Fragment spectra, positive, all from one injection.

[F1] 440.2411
Tall (above 50% of base peak): m/z 184.0735 [C5H15NO4P+]
Medium (10-50%): m/z 86.0964 [C5H12N+], 124.9999 [C2H6O4P+]
Short (below 10%): m/z 98.9840, 185.0765, 440.2410 [C19H39NO8P+ precursor]
ID: [M+H]+ of PC 11:0, C19H38NO8P. Estimated probability 0.96. tR 9.1 min.

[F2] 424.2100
Tall (above 50% of base peak): m/z 104.1072 [C5H14NO+], 184.0737 [C5H15NO4P+]
Medium (10-50%): m/z 86.0964 [C5H12N+], 125.0001 [C2H6O4P+], 424.2096 [C18H35NO8P+ precursor]
Short (below 10%): m/z 71.0728, 98.9846, 185.0765, 241.1439, 406.1983 [C18H33NO7P+ (loss of H2O)]
ID: Likely formula C18H34NO8P ([M+H]+, ion C18H35NO8P+). Estimated probability 0.92. tR 8.9 min.

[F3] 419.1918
Tall (above 50% of base peak): m/z 239.1281 [C13H19O4+]
Medium (10-50%): m/z 81.0334 [C5H5O+], 91.0546 [C7H7+], 119.0857 [C9H11+], 147.0807 [C10H11O+], 165.0912 [C10H13O2+], 240.1319
Short (below 10%): m/z 105.0702 [C8H9+], 117.0706 [C9H9+], 137.0965 [C9H13O+]
ID: Ion formula C19H31O10+; adduct and structure open. Estimated probability 0.98. tR 8.4 min.

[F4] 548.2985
Tall (above 50% of base peak): m/z 184.0738 [C5H15NO4P+]
Medium (10-50%): m/z 86.0968 [C5H12N+], 104.1073 [C5H14NO+], 125.0000 [C2H6O4P+], 231.1754 [C16H23O+]
Short (below 10%): m/z 105.0703 [C8H9+], 213.1628, 229.1591 [C16H21O+], 323.2210 [C19H31O4+], 514.2922
ID: Ion C26H47NO9P+; neutral C26H46NO9P, RDBE 5; structure open. tR 11.1 min.

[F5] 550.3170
Tall (above 50% of base peak): m/z 184.0733 [C5H15NO4P+]
Medium (10-50%): m/z 86.0965 [C5H12N+], 124.9998 [C2H6O4P+]
Short (below 10%): m/z 98.9845, 104.1076 [C5H14NO+], 185.0765, 213.1642 [C16H21+], 231.1742 [C16H23O+], 323.2231, 550.3140 [C26H49NO9P+ precursor]
ID: Ion formula C26H49NO9P+; adduct and structure open. Class: Glycerophospholipids. Estimated probability 0.92. tR 11.4 min.

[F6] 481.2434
Tall (above 50% of base peak): m/z 145.1012 [C11H13+], 211.1482 [C16H19+], 229.1589 [C16H21O+], 321.2062 [C19H29O4+]
Medium (10-50%): m/z 91.0543 [C7H7+], 105.0697 [C8H9+], 131.0857 [C10H11+], 143.0853 [C11H11+], 169.1010 [C13H13+], 201.1636 [C15H21+]
ID: Ion formula C25H37O9+; adduct and structure open. Estimated probability 0.97. tR 11.4 min.

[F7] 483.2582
Tall (above 50% of base peak): m/z 131.0859 [C10H11+], 145.1014 [C11H13+], 211.1484 [C16H19+], 229.1591 [C16H21O+], 321.2067 [C19H29O4+]
Medium (10-50%): m/z 91.0542 [C7H7+], 105.0699 [C8H9+], 117.0700 [C9H9+], 187.1484 [C14H19+], 201.1640 [C15H21+]
ID: Ion formula C25H39O9+; adduct and structure open. Estimated probability 0.98. tR 11.3 min.

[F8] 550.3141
Tall (above 50% of base peak): m/z 184.0738 [C5H15NO4P+]
Medium (10-50%): m/z 86.0963 [C5H12N+], 104.1072 [C5H14NO+], 125.0001 [C2H6O4P+], 231.1754 [C16H23O+]
Short (below 10%): m/z 105.0695 [C8H9+], 185.0760, 213.1644 [C16H21+], 514.2928 [C26H45NO7P+ (loss of 2 H2O)], 532.3007
ID: Likely formula C26H48NO9P ([M+H]+, ion C26H49NO9P+). Estimated probability 0.86. tR 10.9 min.

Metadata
Sample origin: Pseudo-nitzschia multistriata
Mass spectrometer: Bruker Daltonics maXis series
This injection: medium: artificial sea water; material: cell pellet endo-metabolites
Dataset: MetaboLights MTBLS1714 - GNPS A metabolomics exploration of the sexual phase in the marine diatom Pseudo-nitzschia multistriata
Tags: GNPS Metabolomics MetaboLights
Accession: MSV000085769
